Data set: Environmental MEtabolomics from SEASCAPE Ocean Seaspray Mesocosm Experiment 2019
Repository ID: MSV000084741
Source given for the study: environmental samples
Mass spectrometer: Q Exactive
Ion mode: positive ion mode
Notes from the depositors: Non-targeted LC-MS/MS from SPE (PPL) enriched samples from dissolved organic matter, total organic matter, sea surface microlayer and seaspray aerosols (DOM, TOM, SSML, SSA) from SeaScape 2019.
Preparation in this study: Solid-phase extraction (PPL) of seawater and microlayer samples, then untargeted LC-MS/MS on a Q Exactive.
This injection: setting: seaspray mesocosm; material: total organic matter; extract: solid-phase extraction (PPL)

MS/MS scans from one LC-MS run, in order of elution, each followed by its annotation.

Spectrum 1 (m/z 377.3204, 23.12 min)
(377.320,100) "C28H41+ (precursor)"|(69.070,92) "C5H9+"|(251.179,43) "C19H23+"|(252.187,42) "C19H24+•"|(83.085,33) "C6H11+"|(293.227,29) "C22H29+"|(81.070,25) "C6H9+"|(183.117,23) "C14H15+"|(253.195,23) "C19H25+"|(211.148,18) "C16H19+"|(157.101,17) "C12H13+"|(199.148,16) "C15H19+"|(225.164,15) "C17H21+"|(213.163,15) "C16H21+"|(109.101,13) "C8H13+"|(307.241,12) "C23H31+"|(237.164,11) "C18H21+"|(197.132,11) "C15H17+"|(283.243,10)|(125.132,10) "C9H17+"|(95.085,10) "C7H11+"|(269.226,10) "C20H29+"|(107.086,8) "C8H11+"|(223.149,8) "C17H19+"|(121.101,7) "C9H13+"|(123.117,7) "C9H15+"|(297.256,7)|(195.116,7) "C15H15+"|(57.070,7) "C4H9+"|(209.132,7) "C16H17+"|(185.133,7) "C14H17+"|(171.117,6) "C13H15+"|(145.101,6) "C11H13+"|(227.179,5) "C17H23+"|(239.179,5) "C18H23+"|(155.086,5) "C12H11+"
Assignment: Composition C28H41+; not identified further. Likely class: Steroids and steroid derivatives. (p = 1.00)

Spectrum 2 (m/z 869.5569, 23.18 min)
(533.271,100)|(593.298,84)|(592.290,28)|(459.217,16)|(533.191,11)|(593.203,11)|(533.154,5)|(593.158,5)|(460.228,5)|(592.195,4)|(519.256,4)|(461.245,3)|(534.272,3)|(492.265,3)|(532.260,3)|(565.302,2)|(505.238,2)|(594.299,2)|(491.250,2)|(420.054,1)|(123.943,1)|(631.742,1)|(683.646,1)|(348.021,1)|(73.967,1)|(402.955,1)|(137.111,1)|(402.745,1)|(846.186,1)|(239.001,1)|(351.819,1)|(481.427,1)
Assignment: Unassigned.

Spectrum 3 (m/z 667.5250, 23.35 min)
(159.076,100) "C6H11N2O3+"|(130.050,12) "C5H8NO3+"|(409.306,12) "C23H41N2O4+"|(324.252,11) "C19H34NO3+"|(427.323,6)|(120.065,5) "C4H10NO3+"|(102.054,3)|(280.262,3)|(391.301,3)|(405.782,2)|(201.087,2)|(471.338,2)|(511.731,2)|(152.029,2)|(593.634,2)|(508.492,2)|(135.117,2)|(379.329,2)|(449.379,2)|(192.066,2)|(186.093,2)|(135.080,2)|(647.406,2)|(647.494,2)|(104.895,1)|(90.092,1)|(76.064,1)|(95.030,1)
Assignment: Likely formula C38H70N2O7 ([M+H]+, ion C38H71N2O7+). Likely class: Carboxylic acids and derivatives. (p = 0.98).
Possible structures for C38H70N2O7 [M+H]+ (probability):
- COC(=O)C(CO)NC(=O)CNC(=O)CC(CCCCCCCCCCCC(C)C)OC(=O)CCC=CCCCCCCCC(C)C: 0.30
- CC(C)CCCCCCCC=CCCC(=O)OC(CCCCCCCCCCCC(C)C)CC(=O)NCC(=O)NC(C(=O)O)C(C)O (in silico): 0.04
- other: 0.66

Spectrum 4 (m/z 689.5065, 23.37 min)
(449.298,100) "C23H42N2NaO5+"|(450.301,26)|(449.248,8)|(431.288,8) "C23H40N2NaO4+"|(449.221,5)|(451.304,3)|(450.251,2)|(432.291,2)|(419.287,1)|(225.048,1)|(671.530,1)|(450.224,1)
Assignment: Likely formula C38H70N2O7 ([M+Na]+, ion C38H70N2NaO7+). Likely class: Carboxylic acids and derivatives. (p = 0.96).
Possible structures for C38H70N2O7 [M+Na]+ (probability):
- COC(=O)C(CO)NC(=O)CNC(=O)CC(CCCCCCCCCCCC(C)C)OC(=O)CCC=CCCCCCCCC(C)C: 0.30
- CCCCCC=CCCCCCCCC(=O)OC(CCCCCCCCC)CCCCCCCC(=O)NCC(=O)NC(CO)C(=O)O: 0.12
- CC(C)CCCCCCCC=CCCC(=O)OC(CCCCCCCCCCCC(C)C)CC(=O)NCCC(=O)NC(CO)C(=O)O (in silico): 0.04
- other: 0.54

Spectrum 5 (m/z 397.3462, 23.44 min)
(109.065,100) "C7H9O+"|(97.064,82) "C6H9O+"|(397.348,19) "C28H45O+ (precursor)"|(123.080,13) "C8H11O+"|(109.101,12) "C8H13+"|(95.085,12) "C7H11+"|(97.101,11) "C7H13+"|(313.253,8)|(149.133,7) "C11H17+"|(135.117,7) "C10H15+"|(81.070,6) "C6H9+"|(121.101,6) "C9H13+"|(177.127,6) "C12H17O+"|(147.116,6) "C11H15+"|(83.085,6) "C6H11+"|(107.085,5) "C8H11+"|(69.070,5) "C5H9+"|(137.132,5) "C10H17+"|(161.132,5) "C12H17+"|(175.148,5) "C13H19+"|(133.101,5) "C10H13+"|(187.147,5) "C14H19+"|(173.132,5) "C13H17+"|(185.133,4) "C14H17+"|(159.117,4) "C12H15+"|(253.196,4)|(83.049,4) "C5H7O+"|(119.085,4) "C9H11+"|(271.206,4) "C19H27O+"|(123.117,4)|(145.101,4)|(384.003,4)|(203.179,4)|(93.070,4)|(163.148,4)|(255.211,3)
Assignment: Likely formula C28H44O ([M+H]+, ion C28H45O+). Likely class: Steroids and steroid derivatives. (p = 0.95).
Possible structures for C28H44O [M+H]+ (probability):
- Ergosta-4,24(28)-dien-3-one, C=C(CCC(C)C1CCC2C3CCC4=CC(=O)CCC4(C)C3CCC12C)C(C)C: 0.30
- CCC(C=CCC1CCC2C3CCC4=CC(=O)CCC4(C)C3CCC12C)C(C)C: 0.04
- other: 0.66

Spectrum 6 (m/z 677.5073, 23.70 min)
(435.283,100) "C22H40N2NaO5+"|(590.475,51) "C34H65NNaO5+"|(128.032,42) "C3H7NNaO3+"|(348.251,38) "C19H35NNaO3+"|(677.507,34) "C37H70N2NaO7+ (precursor)"|(436.286,26)|(591.478,19)|(417.272,17) "C22H38N2NaO4+"|(659.498,6) "C37H68N2NaO6+"|(373.282,6) "C21H38N2NaO2+"|(349.254,6)|(544.469,5) "C33H63NNaO3+"|(110.021,5) "C3H5NNaO2+"|(572.463,4) "C34H63NNaO4+"|(418.275,4)|(615.506,4)|(592.481,3)|(660.497,3)|(437.289,2)|(330.240,2)|(616.523,2)|(590.347,2)|(185.053,2)|(453.294,2)|(184.072,2)|(374.285,2)|(405.273,1)|(545.477,1)|(366.262,1)|(391.292,1)|(573.475,1)|(211.031,1)|(129.035,1)|(407.289,1)
Assignment: Likely formula C37H70N2O7 ([M+Na]+, ion C37H70N2NaO7+). Likely class: Carboxylic acids and derivatives. (p = 0.98).
Possible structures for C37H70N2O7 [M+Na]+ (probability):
- CC(C)CCCCCCCCCCCC(=O)OC(CCCCCCCCCCCC(C)C)CC(=O)NCC(=O)NC(CO)C(=O)O: 0.48
- NAGlySer 15:0/17:0, CCCCCCCCCCCCCCC(=O)OC(CCCCCCCC)CCCCCCCC(=O)NCC(=O)NC(CO)C(=O)O: 0.07
- CCCC(C)CCCCCCCCCC(CC(=O)NCC(=O)NC(CO)C(=O)O)OC(=O)CCCCCCCCCCCC(C)C: 0.05
- other: 0.40

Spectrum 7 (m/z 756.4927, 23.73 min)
(285.242,100) "C17H33O3+"|(211.205,12) "C14H27O+"|(95.085,12) "C7H11+"|(495.442,10) "C31H59O4+"|(229.217,10)|(184.073,9)|(109.101,9) "C8H13+"|(71.085,6) "C5H11+"|(85.101,6) "C6H13+"|(123.117,6) "C9H15+"|(97.101,6) "C7H13+"|(191.002,5)|(81.070,5) "C6H9+"|(111.117,5) "C8H15+"|(285.216,4)|(137.133,4)|(57.070,4)|(83.086,4)|(109.029,3)|(67.054,3)|(69.070,3)|(247.229,2)|(185.077,2)|(389.436,2)|(330.104,2)|(131.120,2)|(176.114,1)|(411.162,1)|(575.857,1)|(548.551,1)|(99.867,1)|(462.313,1)
Assignment: Head-group and chain ions give sulfoquinovosyldiacylglycerol: SQDG 14:0_14:0, C37H70O12S, [M+NH4]+.

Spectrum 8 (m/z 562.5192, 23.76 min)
(278.284,100) "C19H36N+"|(266.284,21) "C18H36N+"|(296.295,13) "C19H38NO+"|(488.255,3)|(516.264,3)|(95.085,2)|(109.101,1)|(81.070,1)|(121.102,1)
Assignment: Likely formula C36H67NO3 ([M+H]+, ion C36H68NO3+). Likely class: Fatty Acyls. (p = 0.96)

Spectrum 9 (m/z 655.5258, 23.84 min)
(159.076,100) "C6H11N2O3+"|(145.061,47) "C5H9N2O3+"|(395.291,20) "C22H39N2O4+"|(326.269,14) "C19H36NO3+"|(130.050,10) "C5H8NO3+"|(413.300,8) "C22H41N2O5+"|(312.253,8) "C18H34NO3+"|(120.066,8) "C4H10NO3+"|(237.221,7) "C16H29O+"|(377.279,7)|(313.123,5)|(116.035,3)|(135.118,3)|(266.251,3)|(280.266,3)|(369.191,3)|(102.055,2)|(106.050,2)|(234.791,2)|(350.836,2)|(579.286,2)|(67.017,2)|(269.789,2)|(330.107,2)|(163.845,2)|(110.089,2)|(350.184,2)|(141.974,2)|(243.142,2)|(123.041,2)|(71.086,2)|(338.881,2)|(63.947,2)
Assignment: Likely formula C37H70N2O7 ([M+H]+, ion C37H71N2O7+). Likely class: Carboxylic acids and derivatives. (p = 0.91)

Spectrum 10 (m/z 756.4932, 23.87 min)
(285.243,100) "C17H33O3+"|(211.206,14) "C14H27O+"|(95.085,11) "C7H11+"|(495.440,10) "C31H59O4+"|(184.074,10)|(85.101,9) "C6H13+"|(109.101,8) "C8H13+"|(71.085,8) "C5H11+"|(123.117,7) "C9H15+"|(229.216,6) "C14H29O2+"|(57.070,5) "C4H9+"|(81.070,5) "C6H9+"|(191.001,4) "C6H7O5S+"|(83.085,4) "C6H11+"|(97.101,4)|(111.117,4)|(69.070,3)|(137.133,3)|(193.194,3)|(109.029,2)|(127.039,2)|(185.077,2)|(67.054,2)|(158.081,1)|(65.971,1)|(427.837,1)|(225.186,1)|(193.113,1)|(336.691,1)|(605.176,1)|(315.387,1)|(616.302,1)|(545.869,1)|(328.076,1)|(247.227,1)|(599.022,1)
Assignment: [M+NH4]+ of SQDG 14:0_14:0, C37H70O12S (rule-based lipid annotation).

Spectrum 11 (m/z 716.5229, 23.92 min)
(184.073,100) "C5H15NO4P+"|(135.117,22) "C10H15+"|(95.085,20) "C7H11+"|(121.101,20) "C9H13+"|(81.070,19) "C6H9+"|(86.096,15) "C5H12N+"|(125.000,14) "C2H6O4P+"|(83.085,14) "C6H11+"|(109.101,13) "C8H13+"|(72.081,12) "C4H10N+"|(67.054,10) "C5H7+"|(170.058,10) "C4H13NO4P+"|(69.070,10) "C5H9+"|(237.222,9) "C16H29O+"|(149.132,9) "C11H17+"|(97.101,7) "C7H13+"|(123.117,6) "C9H15+"|(280.263,6) "C18H34NO+"|(219.211,6) "C16H27+"|(107.085,5) "C8H11+"|(401.080,5)|(679.196,4)|(112.894,4)|(288.989,4)|(542.538,4)|(523.195,4)|(324.313,4)|(254.195,4)|(226.110,4)|(95.854,4)|(408.495,4)|(385.443,4)|(124.095,4)|(138.827,4)|(55.903,4)|(147.154,3)
Assignment: Composition C39H75NO8P+; not identified further. Likely class: Glycerophospholipids. (p = 0.99)

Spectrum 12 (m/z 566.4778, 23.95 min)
(90.055,100) "C3H8NO2+"|(135.117,11) "C10H15+"|(121.101,10) "C9H13+"|(326.268,9) "C19H36NO3+"|(266.248,9) "C17H32NO+"|(83.085,9) "C6H11+"|(97.101,8) "C7H13+"|(81.070,8) "C6H9+"|(237.221,8) "C16H29O+"|(219.212,7)|(149.132,7) "C11H17+"|(95.085,7) "C7H11+"|(280.263,6) "C18H34NO+"|(264.269,6) "C18H34N+"|(109.101,5) "C8H13+"|(123.117,5) "C9H15+"|(111.116,4) "C8H15+"|(69.070,4) "C5H9+"|(76.039,4)|(107.085,4)|(93.069,4)|(71.085,3)|(111.080,3)|(119.086,3)|(340.285,3)|(163.148,2)|(420.977,2)|(61.944,2)|(67.054,2)|(148.889,2)|(58.001,2)
Assignment: Composition C34H64NO5+; not identified further. Likely class: Carboxylic acids and derivatives. (p = 0.99)

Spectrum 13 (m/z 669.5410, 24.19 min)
(159.077,100) "C6H11N2O3+"|(326.269,15) "C19H36NO3+"|(409.306,14) "C23H41N2O4+"|(130.050,10) "C5H8NO3+"|(120.065,8) "C4H10NO3+"|(427.316,6) "C23H43N2O5+"|(102.055,3)|(391.295,3)|(280.263,3)|(185.056,2)|(95.085,2)|(201.087,2)|(266.247,2)|(121.101,2)|(135.117,1)|(251.238,1)|(83.085,1)|(233.227,1)|(97.101,1)|(109.101,1)|(81.070,1)
Assignment: Likely formula C38H72N2O7 ([M+H]+, ion C38H73N2O7+). Likely class: Carboxylic acids and derivatives. (p = 0.99).
Possible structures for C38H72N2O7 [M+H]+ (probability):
- CC(C)CCCCCCCCCCCC(=O)OC(CCCCCCCCCCCC(C)C)CC(=O)NCC(=O)NC(C(=O)O)C(C)O: 0.30
- other: 0.70

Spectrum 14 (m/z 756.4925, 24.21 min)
(285.242,100) "C17H33O3+"|(211.206,16) "C14H27O+"|(495.441,11) "C31H59O4+"|(95.085,10) "C7H11+"|(109.101,9) "C8H13+"|(71.085,9) "C5H11+"|(184.073,6)|(123.116,6) "C9H15+"|(81.070,6) "C6H9+"|(229.215,6) "C14H29O2+"|(85.101,6) "C6H13+"|(191.001,5) "C6H7O5S+"|(137.133,4)|(97.101,3)|(57.069,3)|(67.054,3)|(83.086,3)|(109.028,2)|(69.070,2)|(355.089,2)|(189.984,2)|(111.117,2)|(111.849,2)|(709.400,2)|(256.215,2)|(69.007,2)|(76.922,2)|(544.398,1)|(128.851,1)|(79.883,1)|(50.899,1)
Assignment: SQDG 14:0_14:0, C37H70O12S, [M+NH4]+; sulfoquinovosyldiacylglycerol by its class-specific fragments.

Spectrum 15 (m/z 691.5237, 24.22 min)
(449.299,100) "C23H42N2NaO5+"|(450.302,20)|(431.288,8) "C23H40N2NaO4+"|(449.245,4)|(449.221,4)|(673.543,2)|(432.297,1)|(184.073,1)
Assignment: Likely formula C38H72N2O7 ([M+Na]+, ion C38H72N2NaO7+). (p = 0.91).
Possible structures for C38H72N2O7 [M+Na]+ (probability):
- CC(C)CCCCCCCCCCCC(=O)OC(CCCCCCCCCCCC(C)C)CC(=O)NCCC(=O)NC(CO)C(=O)O: 0.10
- COC(=O)C(CO)NC(=O)CNC(=O)CC(CCCCCCCCCCCC(C)C)OC(=O)CCCCCCCCCCCC(C)C (in silico): 0.10
- CC(C)CCCCCCCCCCCC(=O)OC(CCCCCCCCCCCC(C)C)CC(=O)NCC(=O)NC(C(=O)O)C(C)O: 0.04
- CC(C)CCCCCCCCCCCCC(CC(=O)NCC(=O)NC(CO)C(=O)O)OC(=O)CCCCCCCCCCCC(C)C (in silico): 0.03
- other: 0.73

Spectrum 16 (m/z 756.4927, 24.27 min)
(285.242,100) "C17H33O3+"|(95.085,13) "C7H11+"|(211.206,13) "C14H27O+"|(495.441,11) "C31H59O4+"|(109.101,10) "C8H13+"|(71.085,8) "C5H11+"|(229.216,7) "C14H29O2+"|(184.073,6)|(81.070,6) "C6H9+"|(85.101,6) "C6H13+"|(123.117,5) "C9H15+"|(97.101,4) "C7H13+"|(191.001,4) "C6H7O5S+"|(83.086,4)|(57.070,4)|(111.117,4)|(137.133,3)|(193.196,3)|(67.054,2)|(711.324,2)|(69.070,2)|(109.029,2)|(615.190,2)|(612.071,2)|(185.077,2)|(433.438,2)|(128.924,2)|(636.743,2)|(525.592,2)|(564.645,2)|(56.949,2)|(612.853,2)|(517.227,2)|(348.881,2)|(245.931,1)|(251.139,1)
Assignment: sulfoquinovosyldiacylglycerol; SQDG 14:0_14:0; C37H70O12S; [M+NH4]+.

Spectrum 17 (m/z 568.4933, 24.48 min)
(76.039,100) "C2H6NO2+"|(233.226,38) "C17H29+"|(121.101,34) "C9H13+"|(326.269,33) "C19H36NO3+"|(251.237,30) "C17H31O+"|(135.117,28) "C10H15+"|(97.101,26) "C7H13+"|(81.070,23) "C6H9+"|(109.101,21) "C8H13+"|(95.086,20) "C7H11+"|(149.133,20) "C11H17+"|(83.086,19) "C6H11+"|(280.266,16)|(69.070,13) "C5H9+"|(111.117,12) "C8H15+"|(163.148,11) "C12H19+"|(291.163,8)|(465.344,8)|(255.228,7)|(265.106,7)|(70.962,7)|(311.274,7) "C23H35+"|(122.926,7)|(155.833,7)|(264.999,7)|(169.145,7)|(133.000,7)|(58.070,6)|(80.061,6)|(69.997,6)|(61.019,6)
Assignment: Likely formula C34H65NO5 ([M+H]+, ion C34H66NO5+). Likely class: Carboxylic acids and derivatives. (p = 0.95).
Possible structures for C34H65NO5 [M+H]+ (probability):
- CC(C)CCCCCCCCCCCC(=O)OC(CCCCCCCCCCCC(C)C)CC(=O)NCC(=O)O: 0.48
- other: 0.52

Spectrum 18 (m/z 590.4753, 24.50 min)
(348.251,100) "C19H35NNaO3+"|(349.256,12)|(366.263,10) "C21H36NO4+"|(533.472,5)|(169.798,3)|(483.549,3)|(329.119,3)|(371.846,3)|(119.030,3)|(66.891,3)|(78.977,3)|(123.849,3)|(471.835,2)|(293.886,2)|(52.036,2)
Assignment: Likely formula C34H65NO5 ([M+Na]+, ion C34H65NNaO5+). Likely class: Carboxylic acids and derivatives. Another ion of the same compound would help confirm this. (p = 0.93)
